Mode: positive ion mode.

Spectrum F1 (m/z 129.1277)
55.0550 15 C4H7+ (loss of C4H10O)
57.0707 22 C4H9+ (loss of C4H8O)
59.0500 7 C3H7O+ (loss of C5H10)
69.0706 100 C5H9+ (loss of C3H8O)
71.0863 14 C5H11+ (loss of C3H6O)
73.0655 39 C4H9O+ (loss of C4H8)
83.0864 6 C6H11+ (loss of C2H6O)
86.0070 47
86.0971 7
88.0763 14
111.1172 39 C8H15+ (loss of H2O)
111.9689 12
112.0761 8
129.1279 9 C8H17O+ (precursor)
Assignment: Ion formula C8H17O+; adduct and structure open. (p = 1.00). Retention time: 1353 s.

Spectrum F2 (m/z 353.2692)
67.0550 22 C5H7+
81.0705 36 C6H9+
95.0861 34 C7H11+
107.0859 22 C8H11+
109.1016 28 C8H13+
121.1015 22 C9H13+
123.1170 22 C9H15+
135.1168 22 C10H15+
149.1325 18 C11H17+
173.1324 17 C13H17+ (loss of C8H20O4)
243.2108 36 C18H27+ (loss of C3H10O4)
261.2214 100 C18H29O+ (loss of C3H8O3)
335.2578 20 C21H35O3+ (loss of H2O)
353.2688 57 C21H37O4+ (precursor)
Assignment: Ion formula C21H37O4+; adduct and structure open. Likely class: Fatty Acyls. (p = 1.00). Retention time: 1617 s.

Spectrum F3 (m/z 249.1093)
59.0500 4
72.0451 7 C3H6NO+ (loss of C7H15NS2)
84.9604 7
88.0222 19 C3H6NS+ (loss of C7H15NOS)
100.0762 42 C5H10NO+ (loss of C5H11NS2)
116.0532 100 C5H10NS+ (loss of C5H11NOS)
125.9866 7
143.9970 7
Assignment: C10H21N2OS2+; most likely C10H20N2OS2 as [M+H]+. No structure assigned. (p = 0.97). Retention time: 1210 s.
Ranked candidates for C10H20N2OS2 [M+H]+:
  CCN(CC)C(=O)SC(=S)N(CC)CC (in silico): 21%
  not listed: 79%

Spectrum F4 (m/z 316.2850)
69.0706 38 C5H9+
71.0863 34 C5H11+
81.0705 44 C6H9+
83.0862 51 C6H11+
95.0861 51 C7H11+
97.1017 51 C7H13+
109.1016 34 C8H13+
123.1172 30 C9H15+ (loss of C9H23NO3)
155.1432 32 C10H19O+ (loss of C8H19NO2)
245.2265 55 C18H29+ (loss of H9NO3)
263.2373 65 C18H31O+ (loss of 2 H2O + NH3)
280.2637 41 C18H34NO+ (loss of 2 H2O)
298.2744 100 C18H36NO2+ (loss of H2O)
299.2582 60 C18H35O3+ (loss of NH3)
Assignment: Ion formula C18H38NO3+; adduct and structure open. (p = 1.00). Retention time: 1431 s.

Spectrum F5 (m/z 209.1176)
84.9603 57
85.9636 8
102.9708 9
125.9865 18
126.9902 9
143.9970 25
145.0007 15
153.0548 8 C8H9O3+ (loss of C4H8)
163.0755 5 C10H11O2+ (loss of C2H6O)
168.0782 93 C9H12O3+•
179.0704 5 C10H11O3+ (loss of C2H6)
194.0939 100 C11H14O3+•
209.1173 27 C12H17O3+ (precursor)
Assignment: C12H17O3+; most likely C12H16O3 as [M+H]+. No structure assigned. Likely class: Phenol ethers. (p = 0.96). Retention time: 1261 s.
Ranked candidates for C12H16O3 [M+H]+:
  Elemicin, C=CCc1cc(OC)c(OC)c(OC)c1: 45%
  gamma-Asarone, C=CCc1cc(OC)c(OC)cc1OC: 17%
  1,2,3-trimethoxy-4-prop-2-enylbenzene, C=CCc1ccc(OC)c(OC)c1OC: 13%
  not listed: 25%

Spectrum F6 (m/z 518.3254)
60.0815 4
86.0970 12 C5H12N+
104.1075 81 C5H14NO+
184.0735 100 C5H15NO4P+
500.3129 8 C26H47NO6P+ (loss of H2O)
518.3248 62 C26H49NO7P+ (precursor)
Assignment: [M+H]+ of LPC 18:3, C26H48NO7P (rule-based lipid annotation). Retention time: 1558 s.

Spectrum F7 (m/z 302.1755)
72.0815 14 C4H10N+
81.0703 2 C6H9+
84.0814 11 C5H10N+
98.0607 2 C5H8NO+
135.0442 12 C8H7O2+ (loss of C10H17NO)
137.0599 1 C8H9O2+ (loss of C10H15NO)
145.0645 1 C10H9O+ (loss of C8H15NO2)
173.0958 1 C12H13O+ (loss of C6H11NO2)
203.1067 1 C13H15O2+ (loss of C5H9NO)
231.1010 1
237.9087 3
261.1097 2
302.1753 100 C18H24NO3+ (precursor)
Assignment: C18H24NO3+; most likely C18H23NO3 as [M+H]+. No structure assigned. Likely class: Benzodioxoles. (p = 0.97). Retention time: 1457 s.
Ranked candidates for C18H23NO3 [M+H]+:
  Piperamide-C7:1, O=C(CCCCC=Cc1ccc2c(c1)OCO2)N1CCCC1: 50%
  not listed: 50%

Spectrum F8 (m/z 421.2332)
141.0887 1 C6H14NaO2+
146.9820 17 C2H5NaO4P+
203.0446 4 C6H13NaO4P+
221.0554 6 C6H15NaO5P+
321.1440 17 C12H27NaO6P+ (loss of C6H12O)
421.2329 100 C18H39NaO7P+ (precursor)
Assignment: C18H39NaO7P+; most likely C18H39O7P as [M+Na]+. No structure assigned. Likely class: Organic phosphoric acids and derivatives. (p = 1.00). Retention time: 1779 s.
Ranked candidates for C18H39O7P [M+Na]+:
  Tri(butoxyethyl)phosphate, CCCCOCCOP(=O)(OCCOCCCC)OCCOCCCC: 17%
  not listed: 83%

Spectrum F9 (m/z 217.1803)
57.0707 4
69.0706 60 C5H9+ (loss of C7H16O3)
71.0499 5 C4H7O+ (loss of C8H18O2)
71.0862 4 C5H11+ (loss of C7H14O3)
80.9485 5
111.1173 100 C8H15+ (loss of C4H10O3)
129.1275 3
135.0443 9
Assignment: C12H25O3+; most likely C12H24O3 as [M+H]+. No structure assigned. (p = 0.94). Retention time: 1394 s.
Ranked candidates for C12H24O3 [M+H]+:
  CC(C)C(=O)OCC(C)(C)C(O)C(C)C: 19%
  (1-hydroxy-2,2,4-trimethylpentan-3-yl) 2-methylpropanoate, CC(C)C(=O)OC(C(C)C)C(C)(C)CO: 5%
  not listed: 76%

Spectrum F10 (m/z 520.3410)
60.0816 3
86.0970 13 C5H12N+
104.1075 86 C5H14NO+
125.0003 4
184.0736 100 C5H15NO4P+
502.3297 10 C26H49NO6P+ (loss of H2O)
520.3403 62 C26H51NO7P+ (precursor)
Assignment: Fragments are those of a lysophosphatidylcholine. Mass fits LPC 18:2, C26H50NO7P, as [M+H]+. Retention time: 1664 s.

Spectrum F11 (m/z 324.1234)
87.0446 3 C4H7O2+
101.0605 3 C5H9O2+
236.1073 5 C16H14NO+ (loss of C3H4O3)
246.0912 5 C17H12NO+ (loss of C2H6O3)
249.0774 3
263.0941 3 C17H13NO2+•
264.1022 11 C17H14NO2+ (loss of C2H4O2)
265.0850 4
265.1101 6 C17H15NO2+•
282.9051 4
292.0969 23 C18H14NO3+ (loss of CH4O)
293.1052 6 C18H15NO3+•
296.1282 11 C18H18NO3+ (loss of CO)
324.1232 100 C19H18NO4+ (precursor)
Assignment: Ion formula C19H18NO4+; adduct and structure open. (p = 0.99). Retention time: 1367 s.

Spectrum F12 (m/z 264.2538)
57.0707 14 C4H9+
71.0863 21 C5H11+ (loss of C9H23NO3)
85.1018 25 C6H13+ (loss of C8H21NO3)
89.0603 56
101.0603 4 C5H9O2+ (loss of C9H25NO)
107.0707 100 C4H11O3+ (loss of C10H23N)
121.0652 4
122.0688 5
148.0841 4
247.2270 30 C14H31O3+ (loss of NH3)
Assignment: C14H34NO3+; most likely C14H30O3 as [M+NH4]+. No structure assigned. (p = 0.91). Retention time: 1694 s.
Ranked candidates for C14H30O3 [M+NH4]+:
  2-(2-decoxyethoxy)ethanol, CCCCCCCCCCOCCOCCO: 42%
  2-[2-(8-methylnonoxy)ethoxy]ethanol, CC(C)CCCCCCCOCCOCCO: 5%
  2-[2-(3-methylnonoxy)ethoxy]ethanol, CCCCCCC(C)CCOCCOCCO: 4%
  2-[2-(7-methylnonoxy)ethoxy]ethanol, CCC(C)CCCCCCOCCOCCO: 3%
  not listed: 46%

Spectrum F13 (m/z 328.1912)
70.0659 3 C4H8N+
72.0815 53 C4H10N+
84.0814 6 C5H10N+
98.0606 18 C5H8NO+
98.9846 2
131.0494 3 C9H7O+ (loss of C11H19NO2)
135.0443 42 C8H7O2+ (loss of C12H19NO)
161.0599 9 C10H9O2+ (loss of C10H17NO)
187.0756 2
199.1120 7 C14H15O+ (loss of C6H11NO2)
206.1542 3 C13H20NO+ (loss of C7H6O2)
229.1226 48 C15H17O2+ (loss of C5H9NO)
257.1176 2
328.1909 100 C20H26NO3+ (precursor)
Assignment: Ion formula C20H26NO3+; adduct and structure open. Likely class: Benzodioxoles. (p = 1.00). Retention time: 1643 s.

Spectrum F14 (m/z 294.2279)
57.0706 10 C4H9+
59.0499 100 C3H7O+
87.0447 18 C4H7O2+
101.0603 13 C5H9O2+ (loss of C9H23NO3)
115.1121 28 C7H15O+ (loss of C7H17NO4)
117.0912 6 C6H13O2+ (loss of C8H19NO3)
135.0441 8
157.0497 11
161.0600 10
171.1378 12
173.1536 23 C10H21O2+ (loss of C4H11NO3)
253.0835 42
277.1071 12
277.2010 12 C14H29O5+ (loss of NH3)
Assignment: C14H32NO5+; most likely C14H28O5 as [M+NH4]+. No structure assigned. (p = 0.92). Retention time: 1444 s.

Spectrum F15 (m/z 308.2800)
57.0707 15 C4H9+
71.0863 22 C5H11+
85.1018 24 C6H13+
89.0603 100
98.9847 3
101.0603 4 C5H9O2+
107.0708 5 C4H11O3+
133.0862 35
151.0967 92 C6H15O4+ (loss of C10H23N)
229.2168 4 C14H29O2+ (loss of C2H9NO2)
291.2532 78 C16H35O4+ (loss of NH3)
Assignment: C16H38NO4+; most likely C16H34O4 as [M+NH4]+. No structure assigned. Likely class: Organooxygen compounds. (p = 0.96). Retention time: 1696 s.
Ranked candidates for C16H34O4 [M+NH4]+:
  2-[2-(2-decoxyethoxy)ethoxy]ethanol, CCCCCCCCCCOCCOCCOCCO: 49%
  2-[2-[2-(8-methylnonoxy)ethoxy]ethoxy]ethanol, CC(C)CCCCCCCOCCOCCOCCO: 14%
  2-[2-[2-(3-methylnonoxy)ethoxy]ethoxy]ethanol, CCCCCCC(C)CCOCCOCCOCCO: 6%
  2-[2-[2-(7-methylnonoxy)ethoxy]ethoxy]ethanol, CCC(C)CCCCCCOCCOCCOCCO: 4%
  not listed: 27%

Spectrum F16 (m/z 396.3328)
57.0707 12 C4H9+
71.0863 18 C5H11+
73.0655 3
85.1018 20 C6H13+
89.0603 92 C4H9O2+
101.0601 4
133.0861 48 C6H13O3+
151.0965 4
177.1123 10 C8H17O4+
229.2165 9
239.1492 19 C10H23O6+ (loss of C10H23N)
273.2421 4
379.3058 100 C20H43O6+ (loss of NH3)
396.3311 4 C20H46NO6+ (precursor)
Assignment: C20H46NO6+; most likely C20H42O6 as [M+NH4]+. No structure assigned. Likely class: Organooxygen compounds. (p = 0.98). Retention time: 1701 s.
Ranked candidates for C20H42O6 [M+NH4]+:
  2-[2-[2-[2-(2-decoxyethoxy)ethoxy]ethoxy]ethoxy]ethanol, CCCCCCCCCCOCCOCCOCCOCCOCCO: 52%
  CCCCC(C)CCCCOCCOCCOCCOCCOCCO: 6%
  CCCCCCC(C)CCOCCOCCOCCOCCOCCO: 5%
  CC(C)CCCCCCCOCCOCCOCCOCCOCCO: 4%
  CCCCCC(C)CCCOCCOCCOCCOCCOCCO: 4%
  not listed: 29%

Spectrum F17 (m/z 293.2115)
69.0714 5
80.9485 5
81.0714 5
101.0602 9 C5H9O2+ (loss of C13H20O)
105.0704 7 C8H9+ (loss of C10H20O3)
131.0857 6 C10H11+ (loss of C8H18O3)
133.1015 10 C10H13+ (loss of C8H16O3)
145.1013 5 C11H13+ (loss of C7H16O3)
147.1171 7 C11H15+ (loss of C7H14O3)
151.1122 5 C10H15O+ (loss of C8H14O2)
159.1169 5 C12H15+ (loss of C6H14O3)
257.1900 14 C18H25O+ (loss of 2 H2O)
275.2008 100 C18H27O2+ (loss of H2O)
293.2110 33 C18H29O3+ (precursor)
Assignment: Ion formula C18H29O3+; adduct and structure open. Likely class: Fatty Acyls. (p = 1.00). Retention time: 1555 s.

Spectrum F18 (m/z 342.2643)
69.0706 44 C5H9+
81.0706 57 C6H9+
93.0705 30 C7H9+
95.0861 36 C7H11+
97.0654 30 C6H9O+
105.0703 29 C8H9+
119.0859 34 C9H11+
133.1014 48 C10H13+
135.1170 46 C10H15+
147.1168 34 C11H15+ (loss of C8H21NO4)
181.1224 41 C11H17O2+ (loss of C8H19NO2)
195.1383 29 C12H19O2+ (loss of C7H17NO2)
213.1482 35 C12H21O3+ (loss of C7H15NO)
275.2007 100 C18H27O2+ (loss of CH9NO2)
Assignment: C19H36NO4+; most likely C19H32O4 as [M+NH4]+. No structure assigned. (p = 0.98). Retention time: 1710 s.

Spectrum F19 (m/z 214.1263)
57.0707 16 C4H9+ (*CCCC)
71.0862 19 C5H11+ (*CCCCC)
102.0013 100 C3H4NOS+ (loss of C8H16)
149.9405 5
214.1262 85 C11H20NOS+ (precursor)
Assignment: Best structure, with high confidence: Octhilinone, CCCCCCCCn1sccc1=O (C11H19NOS, [M+H]+). (p = 0.97). Retention time: 1372 s.
Ranked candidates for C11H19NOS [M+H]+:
  Octhilinone, CCCCCCCCn1sccc1=O: 97%
  not listed: 3%

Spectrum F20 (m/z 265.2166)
59.0499 8 C3H7O+
95.0860 9 C7H11+ (loss of C10H18O2)
100.0762 55
107.0858 8 C8H11+ (loss of C9H18O2)
133.1011 10 C10H13+ (loss of C7H16O2)
141.0911 12 C8H13O2+ (loss of C9H16)
147.1168 19 C11H15+ (loss of C6H14O2)
159.1170 81
173.1329 38
189.1639 35 C14H21+ (loss of C3H8O2)
224.2008 23
229.1952 100 C17H25+ (loss of 2 H2O)
247.2058 40 C17H27O+ (loss of H2O)
265.2169 43 C17H29O2+ (precursor)
Assignment: Ion formula C17H29O2+; adduct and structure open. (p = 0.99). Retention time: 1634 s.

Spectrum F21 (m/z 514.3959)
57.0706 18 C4H9+
71.0862 38 C5H11+
85.1018 24 C6H13+
89.0603 100 C4H9O2+
117.0913 6 C6H13O2+
127.1484 5 C9H19+
129.0550 7 C6H9O3+
133.0861 56 C6H13O3+
177.1121 19 C8H17O4+
215.2003 11 C13H27O2+
259.2270 6 C15H31O3+
371.2281 6 C16H35O9+ (loss of C9H21N)
497.3688 51 C25H53O9+ (loss of NH3)
514.3959 29 C25H56NO9+ (precursor)
Assignment: C25H56NO9+; most likely C25H52O9 as [M+NH4]+. No structure assigned. Likely class: Organooxygen compounds. (p = 0.93). Retention time: 1569 s.
Ranked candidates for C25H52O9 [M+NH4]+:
  CCCCCCCCCOCCOCCOCCOCCOCCOCCOCCOCCO: 46%
  CC(C)CCCCCCOCCOCCOCCOCCOCCOCCOCCOCCO (in silico): 3%
  not listed: 51%

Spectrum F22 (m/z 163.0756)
57.0708 5
89.0603 6
105.0340 100 C7H5O+ (loss of C3H6O)
116.9665 4
139.9824 15
163.0756 38 C10H11O2+ (precursor)
Assignment: Ion formula C10H11O2+; adduct and structure open. (p = 0.98). Retention time: 1778 s.
Ranked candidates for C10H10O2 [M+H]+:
  Allyl benzoate, C=CCOC(=O)c1ccccc1: 30%
  Benzoylacetone, CC(=O)CC(=O)c1ccccc1: 4%
  not listed: 66%

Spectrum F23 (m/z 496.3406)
60.0816 4
86.0970 10 C5H12N+
104.1075 81 C5H14NO+
184.0735 100 C5H15NO4P+
478.3302 10 C24H49NO6P+ (loss of H2O)
496.3398 62 C24H51NO7P+ (precursor)
Assignment: LPC 16:0, C24H50NO7P, [M+H]+; lysophosphatidylcholine by its class-specific fragments. Retention time: 1744 s.

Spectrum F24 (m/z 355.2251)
55.0551 12 C4H7+
57.0707 28 C4H9+
59.0498 5 C3H7O+
83.0861 20 C6H11+
98.9847 15 H4O4P+
101.0966 38 C6H13O+
124.9996 5 C2H6O4P+
143.0104 12 C2H8O5P+
199.0732 100 C6H16O5P+ (loss of C10H20O)
255.1357 49 C10H24O5P+ (loss of C6H12O)
267.9282 5
299.1618 20 C12H28O6P+ (loss of C4H8)
308.8998 6
355.2246 47 C16H36O6P+ (precursor)
Assignment: C16H36O6P+; most likely C16H35O6P as [M+H]+. No structure assigned. Likely class: Organic phosphoric acids and derivatives. (p = 0.98). Retention time: 1738 s.
Ranked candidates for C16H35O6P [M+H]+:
  CCCCOCCOP(=O)(OCCCC)OCCOCCCC (in silico): 22%
  not listed: 78%

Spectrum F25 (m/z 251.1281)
57.0707 29 C4H9+ (loss of C10H10O4)
59.0499 25 C3H7O+ (loss of C11H12O3)
81.0706 6 C6H9+ (loss of C8H10O4)
97.0654 9 C6H9O+ (loss of C8H10O3)
98.9846 3
117.0914 7 C6H13O2+ (loss of C8H6O2)
125.0599 7 C7H9O2+ (loss of C7H10O2)
149.0599 8 C9H9O2+ (loss of C5H10O2)
159.1168 6 C12H15+ (loss of C2H4O4)
177.1276 39 C12H17O+ (loss of C2H2O3)
195.0654 31 C10H11O4+ (loss of C4H8)
205.1225 18 C13H17O2+ (loss of CH2O2)
234.1206 5
251.1279 100 C14H19O4+ (precursor)
Assignment: C14H19O4+; most likely C14H18O4 as [M+H]+. No structure assigned. (p = 0.98). Retention time: 1431 s.
Ranked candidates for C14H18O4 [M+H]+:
  3,6-ditert-butylfuro[3,2-b]furan-2,5-dione, CC(C)(C)C1=C2OC(=O)C(C(C)(C)C)=C2OC1=O: 23%
  1,4-ditert-butylfuro[3,4-c]furan-3,6-dione, CC(C)(C)C1=C2C(=O)OC(C(C)(C)C)=C2C(=O)O1: 9%
  not listed: 68%

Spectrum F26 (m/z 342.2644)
69.0705 6 C5H9+
79.0548 6 C6H7+
97.1017 27 C7H13+
107.0859 55 C8H11+
125.0963 54 C8H13O+
135.0806 14 C9H11O+
145.1014 9 C11H13+ (loss of C8H23NO4)
153.0909 12 C9H13O2+ (loss of C10H23NO2)
157.1221 7 C9H17O2+ (loss of C10H19NO2)
203.1278 100 C10H19O4+ (loss of C9H17N)
257.1896 16 C18H25O+ (loss of CH11NO3)
275.2006 38 C18H27O2+ (loss of CH9NO2)
289.2159 29 C19H29O2+ (loss of 2 H2O + NH3)
307.2264 36 C19H31O3+ (loss of H2O + NH3)
Assignment: Ion formula C19H36NO4+; adduct and structure open. (p = 0.98). Retention time: 1588 s.

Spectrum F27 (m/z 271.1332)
116.0529 1
197.1328 1
201.0913 1
225.1276 10 C16H17O+ (loss of CH2O2)
225.1489 1
229.0859 5 C14H13O3+ (loss of C3H6)
243.1380 1 C16H19O2+ (loss of CO)
253.0961 1
253.1226 19 C17H17O2+ (loss of H2O)
256.1094 1
271.1329 100 C17H19O3+ (precursor)
Assignment: C17H19O3+; most likely C17H18O3 as [M+H]+. No structure assigned. (p = 0.87). Retention time: 1446 s.
Ranked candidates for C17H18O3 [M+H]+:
  Neocryptotanshinone II, CC1=C(O)C(=O)c2c(ccc3c2CCCC3(C)C)C1=O: 9%
  CC1=C(O)C(=O)c2ccc3c(c2C1=O)CCCC3(C)C: 6%
  not listed: 85%

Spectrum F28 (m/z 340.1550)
72.0451 4
249.1147 43 C17H15NO+•
263.1068 28 C18H15O2+ (loss of C2H7NO2)
264.1148 14 C18H16O2+•
265.1106 12 C17H15NO2+•
277.1088 14
280.1090 22 C18H16O3+•
280.1342 10 C18H18NO2+ (loss of C2H4O2)
293.1052 47 C18H15NO3+•
295.1331 56 C19H19O3+ (loss of CH3NO)
298.8762 4
308.1285 100 C19H18NO3+ (loss of CH4O)
340.1549 38 C20H22NO4+ (precursor)
Assignment: Ion formula C20H22NO4+; adduct and structure open. (p = 1.00). Retention time: 1405 s.

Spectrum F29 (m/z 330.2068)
70.0657 1 C4H8N+
72.0815 13 C4H10N+
84.0814 19 C5H10N+
90.9772 1
98.0607 1 C5H8NO+
98.9848 1
135.0443 10 C8H7O2+ (loss of C12H21NO)
137.0600 2 C8H9O2+ (loss of C12H19NO)
149.0232 1 C8H5O3+ (loss of C12H23N)
161.0599 1 C10H9O2+ (loss of C10H19NO)
220.9342 1
259.1326 1 C16H19O3+ (loss of C4H9N)
265.9043 1
330.2067 100 C20H28NO3+ (precursor)
Assignment: C20H28NO3+; most likely C20H27NO3 as [M+H]+. No structure assigned. Likely class: Benzodioxoles. (p = 0.98). Retention time: 1715 s.
Ranked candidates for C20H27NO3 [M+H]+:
  Piperamide-C9:1, O=C(CCCCCCC=Cc1ccc2c(c1)OCO2)N1CCCC1: 50%
  not listed: 50%

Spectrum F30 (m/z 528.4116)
57.0707 32 C4H9+
71.0862 53 C5H11+
85.1018 54 C6H13+
89.0603 100 C4H9O2+
99.1173 12 C7H15+
117.0915 8 C6H13O2+
129.0547 7 C6H9O3+
133.0861 66 C6H13O3+
141.1637 8 C10H21+
177.1125 25 C8H17O4+
311.2582 9
371.2278 9 C16H35O9+ (loss of C10H23N)
511.3847 58 C26H55O9+ (loss of NH3)
528.4110 45 C26H58NO9+ (precursor)
Assignment: C26H58NO9+; most likely C26H54O9 as [M+NH4]+. No structure assigned. Likely class: Organooxygen compounds. (p = 0.98). Retention time: 1613 s.
Ranked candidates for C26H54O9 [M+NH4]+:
  CCCCCCCCCCOCCOCCOCCOCCOCCOCCOCCOCCO: 51%
  not listed: 49%

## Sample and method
Organism: Piper sarmentosum
Mass spectrometer: Q Exactive
Study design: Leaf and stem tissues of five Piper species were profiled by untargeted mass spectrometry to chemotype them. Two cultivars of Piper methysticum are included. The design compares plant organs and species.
Material: leaf
Title: Chemotyping of leaf and stem of 5 species of the genus Piper
